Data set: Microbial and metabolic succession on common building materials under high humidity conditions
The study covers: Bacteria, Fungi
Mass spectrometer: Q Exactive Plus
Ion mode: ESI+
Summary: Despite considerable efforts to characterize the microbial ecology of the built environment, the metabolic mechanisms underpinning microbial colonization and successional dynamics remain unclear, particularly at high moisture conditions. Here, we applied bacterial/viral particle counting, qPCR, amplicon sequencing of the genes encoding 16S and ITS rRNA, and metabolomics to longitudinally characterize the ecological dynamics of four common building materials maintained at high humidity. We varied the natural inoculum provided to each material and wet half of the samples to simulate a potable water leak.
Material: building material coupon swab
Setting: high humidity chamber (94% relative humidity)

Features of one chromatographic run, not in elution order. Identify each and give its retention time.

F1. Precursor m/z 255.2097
95.086:4 105.034:4 131.086:6[C10H11+] 159.117:5[C12H15+] 163.075:11 173.132:100[C13H17+] 174.136:4 185.132:24[C14H17+] 215.758:4 255.211:4[precursor]
F2. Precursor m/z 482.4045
57.071:21[C4H9+] 71.086:13[C5H11+] 85.102:6[C6H13+] 89.060:100 133.086:62 177.112:10 283.175:10[C12H27O7+] 366.394:3 371.436:3 455.754:3
F3. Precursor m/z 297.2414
67.055:15[C5H7+] 81.070:25[C6H9+] 93.070:11[C7H9+] 95.086:25[C7H11+] 109.101:14[C8H13+] 121.101:14[C9H13+] 135.116:13[C10H15+] 169.158:14[C11H21O+] 183.137:100[C11H19O2+] 251.236:17[C17H31O+]
F4. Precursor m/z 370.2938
67.055:62 81.070:100[C6H9+] 93.070:93[C7H9+] 95.086:89[C7H11+] 107.086:63[C8H11+] 121.101:84[C9H13+] 135.117:66[C10H15+] 163.148:56[C12H19+] 243.210:96[C18H27+] 261.221:53[C18H29O+]
F5. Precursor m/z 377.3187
69.070:36[C5H9+] 81.070:9[C6H9+] 83.086:12[C6H11+] 149.132:13[C11H17+] 157.101:77[C12H13+] 159.116:65[C12H15+] 171.117:20[C13H15+] 197.132:9[C15H17+] 253.194:12[C19H25+] 377.319:100[precursor]
F6. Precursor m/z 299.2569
67.055:53[C5H7+] 69.070:63[C5H9+] 71.086:46[C5H11+] 81.070:100[C6H9+] 83.086:50[C6H11+] 95.086:94[C7H11+] 97.102:52[C7H13+] 109.101:56[C8H13+] 123.117:41[C9H15+] 253.194:52
F7. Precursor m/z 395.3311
69.070:100[C5H9+] 74.097:13 81.071:13[C6H9+] 83.086:35[C6H11+] 90.023:9 159.117:9[C12H15+] 199.148:9[C15H19+] 211.148:14[C16H19+] 251.179:9[C19H23+] 253.194:11[C19H25+]
F8. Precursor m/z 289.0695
119.085:1 133.065:4[C9H9O+] 133.101:2 155.085:1 191.179:2 197.132:1 253.194:2 274.046:36[C14H10O6+•] 275.050:3 289.070:100[precursor]
F9. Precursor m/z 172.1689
54.075:2 62.899:2 63.981:2 67.055:5[C5H7+] 109.102:11[C8H13+] 123.897:2 172.169:100[precursor]
F10. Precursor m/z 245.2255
93.070:23[C7H9+] 95.086:14[C7H11+] 119.085:11[C9H11+] 121.101:10[C9H13+] 133.101:23[C10H13+] 147.117:12[C11H15+] 161.133:35[C12H17+] 163.148:12[C12H19+] 175.148:32[C13H19+] 245.226:100[precursor]
F11. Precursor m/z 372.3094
67.055:56 81.070:100[C6H9+] 95.086:95[C7H11+] 109.101:60[C8H13+] 121.101:34[C9H13+] 123.117:31[C9H15+] 161.132:34[C12H17+] 245.226:47[C18H29+] 263.236:49[C18H31O+] 337.272:40
F12. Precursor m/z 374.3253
69.070:58 81.070:79[C6H9+] 83.086:53[C6H11+] 95.086:95[C7H11+] 109.101:54[C8H13+] 121.101:91[C9H13+] 135.116:97[C10H15+] 247.242:86[C18H31+] 265.252:88[C18H33O+] 339.287:100
F13. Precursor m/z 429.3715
81.070:10[C6H9+] 95.086:13[C7H11+] 107.086:9[C8H11+] 109.101:9[C8H13+] 155.010:8 175.112:13[C12H15O+] 187.112:31[C13H15O+] 393.351:8[C29H45+] 411.362:30[C29H47O+] 429.373:100[precursor]
F14. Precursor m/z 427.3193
69.070:63[C5H9+] 81.070:11[C6H9+] 83.086:11[C6H11+] 107.086:9[C8H11+] 187.112:100[C13H15O+] 188.116:8 189.091:10[C12H13O2+] 267.174:14[C19H23O+] 409.312:12 427.316:8[precursor]
F15. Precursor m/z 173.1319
67.055:11[C5H7+] 68.039:8 99.978:7 109.101:47[C8H13+] 131.085:60[C10H11+] 143.107:9 173.132:100[precursor]
F16. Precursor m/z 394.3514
57.071:29[C4H9+] 69.070:7[C5H9+] 71.086:25[C5H11+] 85.102:6[C6H13+] 89.060:100 133.086:62 149.023:6 151.096:7[C6H15O4+] 177.112:8 195.122:49[C8H19O5+]

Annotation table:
F1 (255.2097): Composition C19H27+; not identified further. Confidence 1.00. Retention time: 642 s.
Chance of each structure: 30% C=C1CCCC2(C)c3ccc(C(C)C)cc3CCC12 as [M+H]+ | 28% 18-Norabieta-8,11,13-trien-4-ol, CC(C)c1ccc2c(c1)CCC1C(C)(O)CCCC21C as [M+H-H2O]+ | 6% C=C1CCC(C)C2c3ccc(C(C)C)cc3CCC12 as [M+H]+ | 5% CC1=CCC2(C)c3ccc(C(C)C)cc3CCC2C1 as [M+H]+ | 31% none of these
F2 (482.4045): Likely formula C25H52O7 ([M+NH4]+, ion C25H56NO7+). Likely class: Organooxygen compounds. Retention time: 619 s.
Chance of each structure for C25H52O7 [M+NH4]+: 30% CCCCCCCCCCCCCOCCOCCOCCOCCOCCOCCO | 11% CC(C)CCCCCCCCCCOCCOCCOCCOCCOCCOCCO | 59% none of these
F3 (297.2414): Composition C18H33O3+; not identified further. Confidence 0.99. Retention time: 619 s.
F4 (370.2938): Tentative: MG 18:3 (C21H36O4, [M+NH4]+). Class: monoacylglycerol. Retention time: 613 s.
F5 (377.3187): Composition C28H41+; not identified further. Retention time: 666 s.
Chance of each structure for C28H44O2 [M+H-2H2O]+: 6% CC1=C(C=CC2=CCCC3(C)C2CCC3C(C)C=CC(C)C(C)C)CC(O)CC1O | 5% CC(C)C(C)C=CC(C)C1CCC2C3=C(CCC21C)C1(C)CCC(O)CC1(O)C=C3 (in silico) | 89% none of these
F6 (299.2569): Composition C18H35O3+; not identified further. Retention time: 640 s.
F7 (395.3311): Composition C28H43O+; not identified further. Likely class: Steroids and steroid derivatives. Confidence 0.98. Retention time: 662 s.
Chance of each structure for C28H46O3 [M+H-2H2O]+: 30% Cerevisterol, CC(C)C(C)C=CC(C)C1CCC2C3=CC(O)C4(O)CC(O)CCC4(C)C3CCC21C | 4% ergosta-7,22-dien-2beta,3alpha,9alpha-triol, CC(C)C(C)C=CC(C)C1CCC2C3=CCC4CC(O)C(O)CC4(C)C3(O)CCC21C | 66% none of these
F8 (289.0695): Likely formula C15H12O6 ([M+H]+, ion C15H13O6+). Likely class: Benzopyrans. Retention time: 640 s.
F9 (172.1689): Composition C10H22NO+; not identified further. Confidence 0.97. Retention time: 650 s.
F10 (245.2255): Composition C18H29+; not identified further. Retention time: 631 s.
F11 (372.3094): [M+NH4]+ of MG 18:2, C21H38O4; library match, given at the level the spectrum supports. Belongs to monoacylglycerol. Retention time: 631 s.
F12 (374.3253): C21H40O4, seen as [M+NH4]+: MG 18:1. Belongs to monoacylglycerol. Retention time: 670 s.
F13 (429.3715): Composition C29H49O2+; not identified further. Likely class: Steroids and steroid derivatives. Retention time: 640 s.
F14 (427.3193): Composition C28H43O3+; not identified further. Confidence 0.99. Retention time: 666 s.
F15 (173.1319): Composition C13H17+; not identified further. Retention time: 636 s.
F16 (394.3514): Likely formula C21H44O5 ([M+NH4]+, ion C21H48NO5+). Likely class: Organooxygen compounds. Retention time: 627 s.
Chance of each structure for C21H44O5 [M+NH4]+: 30% 2-[2-[2-(2-tridecoxyethoxy)ethoxy]ethoxy]ethanol, CCCCCCCCCCCCCOCCOCCOCCOCCO | 5% 2-[2-[2-[2-(11-methyldodecoxy)ethoxy]ethoxy]ethoxy]ethanol, CC(C)CCCCCCCCCCOCCOCCOCCOCCO | 65% none of these
